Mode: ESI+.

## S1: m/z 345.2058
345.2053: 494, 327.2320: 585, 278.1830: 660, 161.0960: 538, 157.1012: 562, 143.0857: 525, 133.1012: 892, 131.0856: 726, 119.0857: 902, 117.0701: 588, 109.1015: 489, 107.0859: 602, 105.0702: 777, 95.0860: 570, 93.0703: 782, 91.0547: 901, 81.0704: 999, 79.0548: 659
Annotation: The ion is C21H29O4+. Observed at 600 s.
Annotated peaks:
79.0548 C6H7+
81.0704 C6H9+
91.0547 C7H7+
93.0703 C7H9+
95.0860 C7H11+
105.0702 C8H9+
107.0859 C8H11+
109.1015 C8H13+
117.0701 C9H9+
119.0857 C9H11+
131.0856 C10H11+
133.1012 C10H13+
143.0857 C11H11+
157.1012 C12H13+ (loss of C9H16O4)
161.0960 C11H13O+ (loss of C10H16O3)
345.2053 precursor

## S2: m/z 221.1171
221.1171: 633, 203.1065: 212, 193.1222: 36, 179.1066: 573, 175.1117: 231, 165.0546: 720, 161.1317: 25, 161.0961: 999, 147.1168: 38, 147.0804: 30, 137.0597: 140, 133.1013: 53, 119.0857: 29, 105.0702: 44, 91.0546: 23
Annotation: The ion is C13H17O3+. Observed at 616 s.
Annotated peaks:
105.0702 C8H9+ (loss of C5H8O3)
133.1013 C10H13+ (loss of C3H4O3)
137.0597 C8H9O2+ (loss of C5H8O)
161.0961 C11H13O+ (loss of C2H4O2)
165.0546 C9H9O3+ (loss of C4H8)
175.1117 C12H15O+ (loss of CH2O2)
179.1066 C11H15O2+ (loss of C2H2O)
203.1065 C13H15O2+ (loss of H2O)
221.1171 precursor

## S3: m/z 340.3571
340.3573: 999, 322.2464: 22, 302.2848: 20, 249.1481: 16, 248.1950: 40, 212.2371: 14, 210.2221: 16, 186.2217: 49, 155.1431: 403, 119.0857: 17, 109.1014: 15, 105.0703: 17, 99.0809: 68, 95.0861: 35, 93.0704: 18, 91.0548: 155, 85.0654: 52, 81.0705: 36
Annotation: The ion is C22H46NO+. Observed at 602 s.
Annotated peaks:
81.0705 C6H9+
85.0654 C5H9O+
93.0704 C7H9+
95.0861 C7H11+
99.0809 C6H11O+
155.1431 C10H19O+ (loss of C12H27N)
186.2217 C12H28N+ (loss of C10H18O)
340.3573 precursor

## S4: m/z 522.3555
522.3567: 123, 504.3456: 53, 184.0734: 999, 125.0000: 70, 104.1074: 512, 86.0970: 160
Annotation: lysophosphatidylcholine; LPC 18:1; C26H52NO7P; [M+H]+. Observed at 619 s.
Annotated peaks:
86.0970 C5H12N+
104.1074 C5H14NO+
125.0000 C2H6O4P+
184.0734 C5H15NO4P+
504.3456 C26H51NO6P+ (loss of H2O)
522.3567 precursor

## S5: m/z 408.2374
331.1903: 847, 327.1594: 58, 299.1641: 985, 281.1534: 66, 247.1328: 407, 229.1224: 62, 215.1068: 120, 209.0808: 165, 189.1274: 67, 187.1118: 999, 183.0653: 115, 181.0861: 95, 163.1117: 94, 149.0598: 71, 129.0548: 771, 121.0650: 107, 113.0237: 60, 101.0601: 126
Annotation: Likely formula C22H30O6 ([M+NH4]+, ion C22H34NO6+). Observed at 620 s.
Annotated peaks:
101.0601 C5H9O2+
113.0237 C5H5O3+
121.0650 C8H9O+
129.0548 C6H9O3+
149.0598 C9H9O2+
163.1117 C11H15O+
181.0861 C10H13O3+
183.0653 C9H11O4+
187.1118 C13H15O+
189.1274 C13H17O+
209.0808 C11H13O4+ (loss of C11H21NO2)
215.1068 C14H15O2+ (loss of C8H19NO4)
229.1224 C15H17O2+ (loss of C7H17NO4)
247.1328 C15H19O3+ (loss of C7H15NO3)
281.1534 C19H21O2+ (loss of C3H13NO4)
299.1641 C19H23O3+ (loss of C3H11NO3)
327.1594 C20H23O4+ (loss of C2H11NO2)
331.1903 C20H27O4+ (loss of C2H7NO2)

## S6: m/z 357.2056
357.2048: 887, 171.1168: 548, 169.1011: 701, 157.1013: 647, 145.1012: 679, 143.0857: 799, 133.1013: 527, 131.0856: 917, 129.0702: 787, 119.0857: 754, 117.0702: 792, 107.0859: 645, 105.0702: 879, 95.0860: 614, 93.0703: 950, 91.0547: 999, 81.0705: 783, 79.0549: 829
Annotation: The ion is C22H29O4+. Observed at 607 s.
Annotated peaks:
79.0549 C6H7+
81.0705 C6H9+
91.0547 C7H7+
93.0703 C7H9+
95.0860 C7H11+
105.0702 C8H9+
107.0859 C8H11+
117.0702 C9H9+
119.0857 C9H11+
129.0702 C10H9+
131.0856 C10H11+
133.1013 C10H13+
143.0857 C11H11+
145.1012 C11H13+
157.1013 C12H13+
169.1011 C13H13+ (loss of C9H16O4)
171.1168 C13H15+ (loss of C9H14O4)
357.2048 precursor

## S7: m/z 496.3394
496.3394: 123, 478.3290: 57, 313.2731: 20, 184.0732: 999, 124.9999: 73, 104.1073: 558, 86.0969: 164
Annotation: lysophosphatidylcholine; LPC 16:0; C24H50NO7P; [M+H]+. The spectrum gives chain length, not branching or attachment site. Observed at 611 s.
Annotated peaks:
86.0969 C5H12N+
104.1073 C5H14NO+
124.9999 C2H6O4P+
184.0732 C5H15NO4P+
478.3290 C24H49NO6P+ (loss of H2O)
496.3394 precursor

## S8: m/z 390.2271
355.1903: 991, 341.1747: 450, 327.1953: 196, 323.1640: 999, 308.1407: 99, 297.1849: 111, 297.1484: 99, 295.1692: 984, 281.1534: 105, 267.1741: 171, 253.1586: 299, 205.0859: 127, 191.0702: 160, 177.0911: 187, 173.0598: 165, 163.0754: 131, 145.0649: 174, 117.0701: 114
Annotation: The ion is C22H32NO5+. Class: Prenol lipids. Observed at 627 s.
Annotated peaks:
117.0701 C9H9+
145.0649 C10H9O+
163.0754 C10H11O2+
173.0598 C11H9O2+
177.0911 C11H13O2+
191.0702 C11H11O3+ (loss of C11H21NO2)
205.0859 C12H13O3+ (loss of C10H19NO2)
253.1586 C18H21O+ (loss of C4H11NO4)
267.1741 C19H23O+ (loss of C3H9NO4)
281.1534 C19H21O2+ (loss of C3H11NO3)
295.1692 C20H23O2+ (loss of C2H9NO3)
297.1484 C19H21O3+ (loss of C3H11NO2)
297.1849 C20H25O2+ (loss of C2H7NO3)
323.1640 C21H23O3+ (loss of CH9NO2)
327.1953 C21H27O3+ (loss of CH5NO2)
341.1747 C21H25O4+ (loss of CH7NO)
355.1903 C22H27O4+ (loss of H2O + NH3)

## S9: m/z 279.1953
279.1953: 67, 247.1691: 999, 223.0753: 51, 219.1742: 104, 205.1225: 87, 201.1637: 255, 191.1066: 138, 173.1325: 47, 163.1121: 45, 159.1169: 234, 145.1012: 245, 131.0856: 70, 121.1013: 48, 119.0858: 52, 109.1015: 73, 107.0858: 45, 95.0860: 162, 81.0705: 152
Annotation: The ion is C17H27O3+. Observed at 616 s.
Annotated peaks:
81.0705 C6H9+ (loss of C11H18O3)
95.0860 C7H11+ (loss of C10H16O3)
107.0858 C8H11+ (loss of C9H16O3)
109.1015 C8H13+ (loss of C9H14O3)
119.0858 C9H11+ (loss of C8H16O3)
121.1013 C9H13+ (loss of C8H14O3)
131.0856 C10H11+ (loss of C7H16O3)
145.1012 C11H13+ (loss of C6H14O3)
159.1169 C12H15+ (loss of C5H12O3)
163.1121 C11H15O+ (loss of C6H12O2)
173.1325 C13H17+ (loss of C4H10O3)
191.1066 C12H15O2+ (loss of C5H12O)
201.1637 C15H21+ (loss of C2H6O3)
205.1225 C13H17O2+ (loss of C4H10O)
219.1742 C15H23O+ (loss of C2H4O2)
247.1691 C16H23O2+ (loss of CH4O)
279.1953 precursor

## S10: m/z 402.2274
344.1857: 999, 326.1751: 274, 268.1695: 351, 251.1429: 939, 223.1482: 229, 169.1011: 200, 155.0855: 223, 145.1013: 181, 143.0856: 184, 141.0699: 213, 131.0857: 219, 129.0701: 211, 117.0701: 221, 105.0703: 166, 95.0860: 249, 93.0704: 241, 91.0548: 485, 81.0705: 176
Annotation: The ion is C23H32NO5+. Observed at 610 s.
Annotated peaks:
81.0705 C6H9+
91.0548 C7H7+
93.0704 C7H9+
95.0860 C7H11+
105.0703 C8H9+
117.0701 C9H9+
129.0701 C10H9+
131.0857 C10H11+
141.0699 C11H9+
143.0856 C11H11+
145.1013 C11H13+
155.0855 C12H11+
169.1011 C13H13+
223.1482 C17H19+ (loss of C6H13NO5)
251.1429 C18H19O+ (loss of C5H13NO4)
268.1695 C18H22NO+ (loss of C5H10O4)
326.1751 C20H24NO3+ (loss of C3H8O2)
344.1857 C20H26NO4+ (loss of C3H6O)

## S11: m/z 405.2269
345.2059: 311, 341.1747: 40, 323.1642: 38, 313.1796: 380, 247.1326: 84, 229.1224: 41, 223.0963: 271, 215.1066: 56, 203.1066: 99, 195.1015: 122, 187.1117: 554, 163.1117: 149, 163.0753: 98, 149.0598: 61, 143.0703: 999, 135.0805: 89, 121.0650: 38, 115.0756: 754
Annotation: The ion is C23H33O6+. Observed at 623 s.
Annotated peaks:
115.0756 C6H11O2+
135.0805 C9H11O+
143.0703 C7H11O3+
149.0598 C9H9O2+
163.0753 C10H11O2+
163.1117 C11H15O+
187.1117 C13H15O+
195.1015 C11H15O3+
203.1066 C13H15O2+
215.1066 C14H15O2+ (loss of C9H18O4)
223.0963 C12H15O4+ (loss of C11H18O2)
229.1224 C15H17O2+ (loss of C8H16O4)
247.1326 C15H19O3+ (loss of C8H14O3)
313.1796 C20H25O3+ (loss of C3H8O3)
345.2059 C21H29O4+ (loss of C2H4O2)

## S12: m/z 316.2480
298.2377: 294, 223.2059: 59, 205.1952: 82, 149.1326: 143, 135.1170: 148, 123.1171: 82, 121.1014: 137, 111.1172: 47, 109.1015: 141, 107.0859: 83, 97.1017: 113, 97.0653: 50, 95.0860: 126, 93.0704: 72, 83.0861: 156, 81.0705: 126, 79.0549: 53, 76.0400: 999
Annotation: The ion is C17H34NO4+. Class: Carboxylic acids and derivatives. Observed at 603 s.
Annotated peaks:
76.0400 C2H6NO2+
79.0549 C6H7+
81.0705 C6H9+
83.0861 C6H11+
93.0704 C7H9+
95.0860 C7H11+
97.0653 C6H9O+
97.1017 C7H13+
107.0859 C8H11+
109.1015 C8H13+
111.1172 C8H15+
121.1014 C9H13+ (loss of C8H21NO4)
123.1171 C9H15+ (loss of C8H19NO4)
135.1170 C10H15+ (loss of C7H19NO4)
149.1326 C11H17+ (loss of C6H17NO4)
205.1952 C15H25+ (loss of C2H9NO4)
223.2059 C15H27O+ (loss of C2H7NO3)
298.2377 C17H32NO3+ (loss of H2O)

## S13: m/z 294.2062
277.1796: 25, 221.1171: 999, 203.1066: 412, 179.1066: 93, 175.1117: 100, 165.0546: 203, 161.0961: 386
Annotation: The ion is C17H28NO3+. Class: Benzene and substituted derivatives. Observed at 619 s.
Annotated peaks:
161.0961 C11H13O+ (loss of C6H15NO2)
165.0546 C9H9O3+ (loss of C8H19N)
175.1117 C12H15O+ (loss of C5H13NO2)
179.1066 C11H15O2+ (loss of C6H13NO)
221.1171 C13H17O3+ (loss of C4H11N)

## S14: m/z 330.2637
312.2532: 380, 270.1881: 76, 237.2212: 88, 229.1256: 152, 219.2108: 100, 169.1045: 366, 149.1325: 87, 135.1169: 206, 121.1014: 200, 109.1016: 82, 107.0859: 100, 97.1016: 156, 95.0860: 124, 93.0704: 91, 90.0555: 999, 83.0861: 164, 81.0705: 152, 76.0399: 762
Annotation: Likely formula C18H35NO4 ([M+H]+, ion C18H36NO4+). Class: Carboxylic acids and derivatives. Observed at 629 s.
Annotated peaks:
76.0399 C2H6NO2+
81.0705 C6H9+
83.0861 C6H11+
90.0555 C3H8NO2+
93.0704 C7H9+
95.0860 C7H11+
97.1016 C7H13+
107.0859 C8H11+
109.1016 C8H13+
121.1014 C9H13+
135.1169 C10H15+ (loss of C8H21NO4)
149.1325 C11H17+ (loss of C7H19NO4)
219.2108 C16H27+ (loss of C2H9NO4)
237.2212 C16H29O+ (loss of C2H7NO3)
312.2532 C18H34NO3+ (loss of H2O)

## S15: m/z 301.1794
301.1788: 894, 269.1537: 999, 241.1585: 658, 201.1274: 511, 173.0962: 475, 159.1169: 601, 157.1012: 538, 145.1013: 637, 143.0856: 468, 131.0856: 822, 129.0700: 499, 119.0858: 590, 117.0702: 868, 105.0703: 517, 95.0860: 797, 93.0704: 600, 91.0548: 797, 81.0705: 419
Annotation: The ion is C19H25O3+. Observed at 620 s.
Annotated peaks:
81.0705 C6H9+
91.0548 C7H7+
93.0704 C7H9+
95.0860 C7H11+
105.0703 C8H9+ (loss of C11H16O3)
117.0702 C9H9+ (loss of C10H16O3)
119.0858 C9H11+ (loss of C10H14O3)
129.0700 C10H9+ (loss of C9H16O3)
131.0856 C10H11+ (loss of C9H14O3)
143.0856 C11H11+ (loss of C8H14O3)
145.1013 C11H13+ (loss of C8H12O3)
157.1012 C12H13+ (loss of C7H12O3)
159.1169 C12H15+ (loss of C7H10O3)
173.0962 C12H13O+ (loss of C7H12O2)
201.1274 C14H17O+ (loss of C5H8O2)
241.1585 C17H21O+ (loss of C2H4O2)
269.1537 C18H21O2+ (loss of CH4O)
301.1788 precursor

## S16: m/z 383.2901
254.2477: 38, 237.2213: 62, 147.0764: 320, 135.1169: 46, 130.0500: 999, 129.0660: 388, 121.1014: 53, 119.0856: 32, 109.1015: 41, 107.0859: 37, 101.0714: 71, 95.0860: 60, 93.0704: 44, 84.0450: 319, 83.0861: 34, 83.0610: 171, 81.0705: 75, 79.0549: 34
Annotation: FA 16:1 amide of glutamine, C21H38N2O4, [M+H]+ (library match). (N-acyl amide). Observed at 608 s.
Annotated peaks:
79.0549 C6H7+
81.0705 C6H9+
83.0610 C4H7N2+
83.0861 C6H11+
84.0450 C4H6NO+
93.0704 C7H9+
95.0860 C7H11+
101.0714 C4H9N2O+
107.0859 C8H11+
109.1015 C8H13+
121.1014 C9H13+
129.0660 C5H9N2O2+
130.0500 C5H8NO3+
135.1169 C10H15+
147.0764 C5H11N2O3+
237.2213 C16H29O+ (loss of C5H10N2O3)
254.2477 C16H32NO+ (loss of C5H7NO3)

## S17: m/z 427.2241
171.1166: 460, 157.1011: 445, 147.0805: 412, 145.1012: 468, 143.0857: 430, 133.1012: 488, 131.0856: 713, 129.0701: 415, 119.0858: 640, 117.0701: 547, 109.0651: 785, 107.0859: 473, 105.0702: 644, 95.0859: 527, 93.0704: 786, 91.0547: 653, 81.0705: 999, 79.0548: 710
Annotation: C24H36KO4+ fits the precursor and fragments; [M+K]+ of C24H36O4. Structure not assigned. Observed at 609 s.
Annotated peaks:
79.0548 C6H7+
81.0705 C6H9+
91.0547 C7H7+
93.0704 C7H9+
95.0859 C7H11+
105.0702 C8H9+
107.0859 C8H11+
109.0651 C7H9O+
117.0701 C9H9+
119.0858 C9H11+
129.0701 C10H9+
131.0856 C10H11+
133.1012 C10H13+
143.0857 C11H11+
145.1012 C11H13+
147.0805 C10H11O+
157.1011 C12H13+
171.1166 C13H15+

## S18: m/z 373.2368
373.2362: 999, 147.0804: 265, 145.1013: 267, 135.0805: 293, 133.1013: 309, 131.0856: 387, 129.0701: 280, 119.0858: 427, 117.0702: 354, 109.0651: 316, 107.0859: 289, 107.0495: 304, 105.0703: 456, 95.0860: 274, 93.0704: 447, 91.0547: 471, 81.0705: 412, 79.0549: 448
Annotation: The ion is C23H33O4+. Observed at 615 s.
Annotated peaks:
79.0549 C6H7+
81.0705 C6H9+
91.0547 C7H7+
93.0704 C7H9+
95.0860 C7H11+
105.0703 C8H9+
107.0495 C7H7O+
107.0859 C8H11+
109.0651 C7H9O+
117.0702 C9H9+
119.0858 C9H11+
129.0701 C10H9+
131.0856 C10H11+
133.1013 C10H13+
135.0805 C9H11O+
145.1013 C11H13+
147.0804 C10H11O+
373.2362 precursor

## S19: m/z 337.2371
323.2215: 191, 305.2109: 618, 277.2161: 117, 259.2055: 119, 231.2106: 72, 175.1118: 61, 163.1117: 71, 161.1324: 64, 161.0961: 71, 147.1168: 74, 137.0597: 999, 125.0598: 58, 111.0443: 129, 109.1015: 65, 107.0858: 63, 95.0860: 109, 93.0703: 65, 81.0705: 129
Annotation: The ion is C20H33O4+. Observed at 624 s.
Annotated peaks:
81.0705 C6H9+
93.0703 C7H9+
95.0860 C7H11+
107.0858 C8H11+
109.1015 C8H13+
111.0443 C6H7O2+
125.0598 C7H9O2+
137.0597 C8H9O2+
147.1168 C11H15+ (loss of C9H18O4)
161.0961 C11H13O+ (loss of C9H20O3)
161.1324 C12H17+ (loss of C8H16O4)
163.1117 C11H15O+ (loss of C9H18O3)
175.1118 C12H15O+ (loss of C8H18O3)
231.2106 C17H27+ (loss of C3H6O4)
259.2055 C18H27O+ (loss of C2H6O3)
277.2161 C18H29O2+ (loss of C2H4O2)
305.2109 C19H29O3+ (loss of CH4O)
323.2215 C19H31O4+ (loss of CH2)

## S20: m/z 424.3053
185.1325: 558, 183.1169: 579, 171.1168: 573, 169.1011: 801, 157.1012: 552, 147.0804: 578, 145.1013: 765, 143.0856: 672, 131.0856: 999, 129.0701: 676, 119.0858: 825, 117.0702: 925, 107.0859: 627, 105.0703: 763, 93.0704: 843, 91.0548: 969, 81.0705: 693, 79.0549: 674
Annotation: Likely formula C24H38O5 ([M+NH4]+, ion C24H42NO5+). Observed at 606 s.
Annotated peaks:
79.0549 C6H7+
81.0705 C6H9+
91.0548 C7H7+
93.0704 C7H9+
105.0703 C8H9+
107.0859 C8H11+
117.0702 C9H9+
119.0858 C9H11+
129.0701 C10H9+
131.0856 C10H11+
143.0856 C11H11+
145.1013 C11H13+
147.0804 C10H11O+
157.1012 C12H13+
169.1011 C13H13+
171.1168 C13H15+
183.1169 C14H15+
185.1325 C14H17+

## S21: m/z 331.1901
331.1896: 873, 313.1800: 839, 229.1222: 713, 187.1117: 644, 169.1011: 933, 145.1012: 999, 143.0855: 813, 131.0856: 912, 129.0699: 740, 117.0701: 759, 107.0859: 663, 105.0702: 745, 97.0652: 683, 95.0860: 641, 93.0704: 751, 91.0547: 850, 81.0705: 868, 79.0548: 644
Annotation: The ion is C20H27O4+. Observed at 608 s.
Annotated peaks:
79.0548 C6H7+
81.0705 C6H9+
91.0547 C7H7+
93.0704 C7H9+
95.0860 C7H11+
97.0652 C6H9O+
105.0702 C8H9+
107.0859 C8H11+
117.0701 C9H9+
129.0699 C10H9+
131.0856 C10H11+
143.0855 C11H11+ (loss of C9H16O4)
145.1012 C11H13+ (loss of C9H14O4)
169.1011 C13H13+ (loss of C7H14O4)
187.1117 C13H15O+ (loss of C7H12O3)
229.1222 C15H17O2+ (loss of C5H10O2)
313.1800 C20H25O3+ (loss of H2O)
331.1896 precursor

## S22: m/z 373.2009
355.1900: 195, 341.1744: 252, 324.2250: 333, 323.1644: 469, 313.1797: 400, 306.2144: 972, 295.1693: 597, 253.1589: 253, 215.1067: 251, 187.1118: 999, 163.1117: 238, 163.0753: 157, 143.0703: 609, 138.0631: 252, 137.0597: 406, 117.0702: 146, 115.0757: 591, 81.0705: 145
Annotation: The ion is C22H29O5+. Observed at 625 s.
Annotated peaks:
81.0705 C6H9+
115.0757 C6H11O2+
117.0702 C9H9+
137.0597 C8H9O2+
143.0703 C7H11O3+
163.0753 C10H11O2+
163.1117 C11H15O+
187.1118 C13H15O+ (loss of C9H14O4)
215.1067 C14H15O2+ (loss of C8H14O3)
253.1589 C18H21O+ (loss of C4H8O4)
295.1693 C20H23O2+ (loss of C2H6O3)
313.1797 C20H25O3+ (loss of C2H4O2)
323.1644 C21H23O3+ (loss of CH6O2)
341.1744 C21H25O4+ (loss of CH4O)
355.1900 C22H27O4+ (loss of H2O)

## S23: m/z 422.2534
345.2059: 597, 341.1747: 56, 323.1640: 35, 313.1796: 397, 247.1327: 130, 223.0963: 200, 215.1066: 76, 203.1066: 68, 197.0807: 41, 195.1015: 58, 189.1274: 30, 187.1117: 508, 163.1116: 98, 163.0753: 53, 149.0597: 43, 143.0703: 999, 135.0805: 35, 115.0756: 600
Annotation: The ion is C23H36NO6+. Observed at 629 s.
Annotated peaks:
115.0756 C6H11O2+
143.0703 C7H11O3+
149.0597 C9H9O2+
163.0753 C10H11O2+
163.1116 C11H15O+
187.1117 C13H15O+
195.1015 C11H15O3+
197.0807 C10H13O4+
203.1066 C13H15O2+
215.1066 C14H15O2+
223.0963 C12H15O4+ (loss of C11H21NO2)
247.1327 C15H19O3+ (loss of C8H17NO3)
313.1796 C20H25O3+ (loss of C3H11NO3)
341.1747 C21H25O4+ (loss of C2H11NO2)
345.2059 C21H29O4+ (loss of C2H7NO2)

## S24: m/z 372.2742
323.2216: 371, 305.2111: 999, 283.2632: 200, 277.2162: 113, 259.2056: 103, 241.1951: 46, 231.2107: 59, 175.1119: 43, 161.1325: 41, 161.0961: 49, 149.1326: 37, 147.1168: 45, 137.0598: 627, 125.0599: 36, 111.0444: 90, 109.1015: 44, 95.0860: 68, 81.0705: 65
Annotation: The ion is C20H38NO5+. Observed at 626 s.
Annotated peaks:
81.0705 C6H9+
95.0860 C7H11+
109.1015 C8H13+
111.0444 C6H7O2+
137.0598 C8H9O2+
147.1168 C11H15+
161.0961 C11H13O+
161.1325 C12H17+
175.1119 C12H15O+ (loss of C8H23NO4)
231.2107 C17H27+ (loss of C3H11NO5)
241.1951 C18H25+ (loss of C2H13NO5)
259.2056 C18H27O+ (loss of C2H11NO4)
277.2162 C18H29O2+ (loss of C2H9NO3)
283.2632 C18H35O2+ (loss of C2H3NO3)
305.2111 C19H29O3+ (loss of CH9NO2)
323.2216 C19H31O4+ (loss of CH7NO)

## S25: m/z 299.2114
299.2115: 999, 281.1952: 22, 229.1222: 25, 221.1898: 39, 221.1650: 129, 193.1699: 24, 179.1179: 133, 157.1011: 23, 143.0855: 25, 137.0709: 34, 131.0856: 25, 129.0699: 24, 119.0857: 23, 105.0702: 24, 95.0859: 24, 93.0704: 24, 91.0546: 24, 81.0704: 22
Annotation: Likely formula C19H26N2O ([M+H]+, ion C19H27N2O+). Class: Diazines. Observed at 609 s.
Annotated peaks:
81.0704 C6H9+
91.0546 C7H7+
93.0704 C7H9+
95.0859 C7H11+
105.0702 C8H9+ (loss of C11H18N2O)
119.0857 C9H11+ (loss of C10H16N2O)
129.0699 C10H9+ (loss of C9H18N2O)
131.0856 C10H11+ (loss of C9H16N2O)
137.0709 C7H9N2O+ (loss of C12H18)
143.0855 C11H11+ (loss of C8H16N2O)
157.1011 C12H13+ (loss of C7H14N2O)
179.1179 C10H15N2O+ (loss of C9H12)
193.1699 C12H21N2+ (loss of C7H6O)
221.1650 C13H21N2O+ (loss of C6H6)
221.1898 C15H25O+ (loss of C4H2N2)
299.2115 precursor

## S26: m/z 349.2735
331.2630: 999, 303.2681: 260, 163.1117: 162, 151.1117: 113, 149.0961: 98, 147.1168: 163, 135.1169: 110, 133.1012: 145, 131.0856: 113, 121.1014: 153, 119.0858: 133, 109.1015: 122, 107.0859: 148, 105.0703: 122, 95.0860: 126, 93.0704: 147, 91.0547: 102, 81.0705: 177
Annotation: The ion is C22H37O3+. Observed at 608 s.
Annotated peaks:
81.0705 C6H9+
91.0547 C7H7+
93.0704 C7H9+
95.0860 C7H11+
105.0703 C8H9+
107.0859 C8H11+
109.1015 C8H13+
119.0858 C9H11+
121.1014 C9H13+
131.0856 C10H11+
133.1012 C10H13+
135.1169 C10H15+
147.1168 C11H15+
149.0961 C10H13O+
151.1117 C10H15O+ (loss of C12H22O2)
163.1117 C11H15O+ (loss of C11H22O2)
303.2681 C21H35O+ (loss of CH2O2)
331.2630 C22H35O2+ (loss of H2O)

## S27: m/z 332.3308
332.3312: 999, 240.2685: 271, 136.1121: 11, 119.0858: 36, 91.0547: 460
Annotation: The ion is C23H42N+. Class: Benzene and substituted derivatives. Observed at 624 s.
Annotated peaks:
91.0547 C7H7+
119.0858 C9H11+
240.2685 C16H34N+ (loss of C7H8)
332.3312 precursor

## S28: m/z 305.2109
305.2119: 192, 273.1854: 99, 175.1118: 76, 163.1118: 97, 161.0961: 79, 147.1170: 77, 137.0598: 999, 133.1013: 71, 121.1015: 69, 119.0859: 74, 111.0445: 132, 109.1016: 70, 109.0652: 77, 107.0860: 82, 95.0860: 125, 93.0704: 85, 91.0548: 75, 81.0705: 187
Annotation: The ion is C19H29O3+. Possibly an in-source product of S24. Observed at 625 s.
Annotated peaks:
81.0705 C6H9+
91.0548 C7H7+
93.0704 C7H9+
95.0860 C7H11+
107.0860 C8H11+ (loss of C11H18O3)
109.0652 C7H9O+ (loss of C12H20O2)
109.1016 C8H13+ (loss of C11H16O3)
111.0445 C6H7O2+ (loss of C13H22O)
119.0859 C9H11+ (loss of C10H18O3)
121.1015 C9H13+ (loss of C10H16O3)
133.1013 C10H13+ (loss of C9H16O3)
137.0598 C8H9O2+ (loss of C11H20O)
147.1170 C11H15+ (loss of C8H14O3)
161.0961 C11H13O+ (loss of C8H16O2)
163.1118 C11H15O+ (loss of C8H14O2)
175.1118 C12H15O+ (loss of C7H14O2)
273.1854 C18H25O2+ (loss of CH4O)
305.2119 precursor

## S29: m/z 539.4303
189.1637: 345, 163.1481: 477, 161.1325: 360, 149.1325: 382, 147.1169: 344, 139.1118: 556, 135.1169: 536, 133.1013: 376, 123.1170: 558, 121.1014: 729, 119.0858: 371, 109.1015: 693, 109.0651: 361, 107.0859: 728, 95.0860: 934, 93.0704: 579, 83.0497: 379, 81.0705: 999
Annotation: C32H59O6+ fits the precursor and fragments; [M+H]+ of C32H58O6. Structure not assigned. Observed at 619 s.
Annotated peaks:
81.0705 C6H9+
83.0497 C5H7O+
93.0704 C7H9+
95.0860 C7H11+
107.0859 C8H11+
109.0651 C7H9O+
109.1015 C8H13+
119.0858 C9H11+
121.1014 C9H13+
123.1170 C9H15+
133.1013 C10H13+
135.1169 C10H15+
139.1118 C9H15O+
147.1169 C11H15+
149.1325 C11H17+
161.1325 C12H17+
163.1481 C12H19+
189.1637 C14H21+

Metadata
Study organism: Lingulodinium
MS platform: Q Exactive
Setting: coastal pier, red tide bloom
Method: positive mode
Material: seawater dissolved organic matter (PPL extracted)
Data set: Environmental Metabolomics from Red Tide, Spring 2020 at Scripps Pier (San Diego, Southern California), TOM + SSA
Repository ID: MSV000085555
